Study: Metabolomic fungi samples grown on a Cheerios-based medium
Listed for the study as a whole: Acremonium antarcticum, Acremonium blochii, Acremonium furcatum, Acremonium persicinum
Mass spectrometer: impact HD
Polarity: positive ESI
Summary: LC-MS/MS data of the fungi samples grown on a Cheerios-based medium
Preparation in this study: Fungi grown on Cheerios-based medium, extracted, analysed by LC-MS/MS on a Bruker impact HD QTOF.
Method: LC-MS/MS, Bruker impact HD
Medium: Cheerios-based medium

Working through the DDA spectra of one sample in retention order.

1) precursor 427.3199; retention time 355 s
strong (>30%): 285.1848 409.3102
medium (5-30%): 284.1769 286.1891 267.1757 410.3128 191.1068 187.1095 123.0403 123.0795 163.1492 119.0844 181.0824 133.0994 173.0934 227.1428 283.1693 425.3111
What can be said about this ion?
Ion formula C28H43O3+; adduct and structure open. (p = 1.00).
Peak assignments: 119.0844 C9H11+; 123.0795 C8H11O+; 133.0994 C10H13+; 187.1095 C13H15O+; 191.1068 C12H15O2+; 227.1428 C16H19O+; 283.1693 C19H23O2+ (loss of C9H20O); 285.1848 C19H25O2+ (loss of C9H18O); 409.3102 C28H41O2+ (loss of H2O)

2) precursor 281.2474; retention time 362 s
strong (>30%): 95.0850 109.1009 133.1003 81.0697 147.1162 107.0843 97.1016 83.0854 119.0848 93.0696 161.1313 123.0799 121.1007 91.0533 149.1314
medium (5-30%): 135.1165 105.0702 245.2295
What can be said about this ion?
Ion formula C18H33O2+; adduct and structure open. Likely class: Fatty Acyls. (p = 1.00).
Peak assignments: 81.0697 C6H9+; 83.0854 C6H11+ (loss of C12H22O2); 91.0533 C7H7+ (loss of C11H26O2); 93.0696 C7H9+ (loss of C11H24O2); 95.0850 C7H11+ (loss of C11H22O2); 97.1016 C7H13+ (loss of C11H20O2); 105.0702 C8H9+ (loss of C10H24O2); 107.0843 C8H11+ (loss of C10H22O2); 109.1009 C8H13+ (loss of C10H20O2); 119.0848 C9H11+ (loss of C9H22O2); 121.1007 C9H13+ (loss of C9H20O2); 123.0799 C8H11O+ (loss of C10H22O); 133.1003 C10H13+ (loss of C8H20O2); 135.1165 C10H15+ (loss of C8H18O2); 147.1162 C11H15+ (loss of C7H18O2); 149.1314 C11H17+ (loss of C7H16O2)

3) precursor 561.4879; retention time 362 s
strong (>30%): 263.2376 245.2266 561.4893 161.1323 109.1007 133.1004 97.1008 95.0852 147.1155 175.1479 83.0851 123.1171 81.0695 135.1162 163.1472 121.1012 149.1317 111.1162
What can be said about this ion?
Ion formula C36H65O4+; adduct and structure open. Likely class: Fatty Acyls. (p = 1.00).
Peak assignments: 81.0695 C6H9+; 83.0851 C6H11+; 95.0852 C7H11+; 97.1008 C7H13+; 109.1007 C8H13+; 111.1162 C8H15+; 121.1012 C9H13+; 123.1171 C9H15+; 133.1004 C10H13+; 135.1162 C10H15+; 147.1155 C11H15+; 149.1317 C11H17+; 161.1323 C12H17+; 163.1472 C12H19+; 175.1479 C13H19+; 245.2266 C18H29+; 263.2376 C18H31O+; 561.4893 C36H65O4+ (precursor)

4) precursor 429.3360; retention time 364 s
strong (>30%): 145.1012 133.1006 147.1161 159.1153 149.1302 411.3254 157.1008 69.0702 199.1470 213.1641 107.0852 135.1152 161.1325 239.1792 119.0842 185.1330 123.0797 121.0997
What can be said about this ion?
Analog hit: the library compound | CC(CCC(=O)O)C1CCC2C3C(O)CC4CC(=O)CCC4(C)C3CCC12C | [M+H-H2O]+ | delta +56.0626 | +C4H8. Ion formula C28H45O3+. The scaffold is a hypothesis.
Peak assignments: 107.0852 C8H11+; 119.0842 C9H11+; 121.0997 C9H13+; 123.0797 C8H11O+; 133.1006 C10H13+; 135.1152 C10H15+; 145.1012 C11H13+; 147.1161 C11H15+; 157.1008 C12H13+; 159.1153 C12H15+; 161.1325 C12H17+; 185.1330 C14H17+; 199.1470 C15H19+; 213.1641 C16H21+; 239.1792 C18H23+ (loss of C10H22O3); 411.3254 C28H43O2+ (loss of H2O)

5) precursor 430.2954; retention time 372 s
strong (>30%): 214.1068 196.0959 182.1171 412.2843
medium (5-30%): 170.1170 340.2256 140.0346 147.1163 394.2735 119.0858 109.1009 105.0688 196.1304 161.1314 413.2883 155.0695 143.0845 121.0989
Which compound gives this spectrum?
Level 3: C26H39NO4 | [M+H]+ | O=C(c1c(O)c(C(C)CC)n(C)c1O)C1C2C(C)CC(C)CC2C=CC1C1(C)OC1C or isomer.
Peak assignments: 105.0688 C8H9+; 109.1009 C8H13+; 119.0858 C9H11+; 140.0346 C6H6NO3+; 143.0845 C11H11+; 147.1163 C11H15+; 161.1314 C12H17+; 170.1170 C9H16NO2+; 182.1171 C10H16NO2+; 196.0959 C10H14NO3+; 214.1068 C10H16NO4+; 340.2256 C22H30NO2+ (loss of C4H10O2); 394.2735 C26H36NO2+ (loss of 2 H2O); 412.2843 C26H38NO3+ (loss of H2O)

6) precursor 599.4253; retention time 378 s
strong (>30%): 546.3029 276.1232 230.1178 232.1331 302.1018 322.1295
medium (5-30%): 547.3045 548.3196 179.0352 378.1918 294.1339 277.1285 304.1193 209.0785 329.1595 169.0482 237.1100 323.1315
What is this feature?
Not annotated.

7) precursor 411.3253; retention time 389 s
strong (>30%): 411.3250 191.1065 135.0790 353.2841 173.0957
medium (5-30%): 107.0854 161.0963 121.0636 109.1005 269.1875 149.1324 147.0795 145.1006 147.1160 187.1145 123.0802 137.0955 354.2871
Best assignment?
Ion formula C28H43O2+; adduct and structure open. (p = 0.98).
Peak assignments: 107.0854 C8H11+; 109.1005 C8H13+; 121.0636 C8H9O+; 123.0802 C8H11O+; 135.0790 C9H11O+; 137.0955 C9H13O+; 145.1006 C11H13+; 147.0795 C10H11O+; 147.1160 C11H15+; 149.1324 C11H17+; 161.0963 C11H13O+; 173.0957 C12H13O+; 191.1065 C12H15O2+; 269.1875 C19H25O+ (loss of C9H18O); 353.2841 C25H37O+ (loss of C3H6O); 411.3250 C28H43O2+ (precursor)

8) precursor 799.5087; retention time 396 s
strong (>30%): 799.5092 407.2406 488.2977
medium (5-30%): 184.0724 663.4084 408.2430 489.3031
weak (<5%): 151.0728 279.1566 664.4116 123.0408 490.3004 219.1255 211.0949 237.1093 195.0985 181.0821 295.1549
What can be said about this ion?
Unknown.

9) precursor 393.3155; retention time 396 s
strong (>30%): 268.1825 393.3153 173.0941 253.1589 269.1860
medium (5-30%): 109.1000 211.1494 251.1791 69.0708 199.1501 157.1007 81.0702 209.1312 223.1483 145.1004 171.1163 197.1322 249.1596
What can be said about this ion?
Best ion formula, uncertain: C28H41O+. (p = 0.57).
Peak assignments: 69.0708 C5H9+; 81.0702 C6H9+; 109.1000 C8H13+; 145.1004 C11H13+; 157.1007 C12H13+; 171.1163 C13H15+; 173.0941 C12H13O+; 197.1322 C15H17+ (loss of C13H24O); 209.1312 C16H17+ (loss of C12H24O); 223.1483 C17H19+ (loss of C11H22O); 251.1791 C19H23+ (loss of C9H18O); 253.1589 C18H21O+ (loss of C10H20); 393.3153 C28H41O+ (precursor)
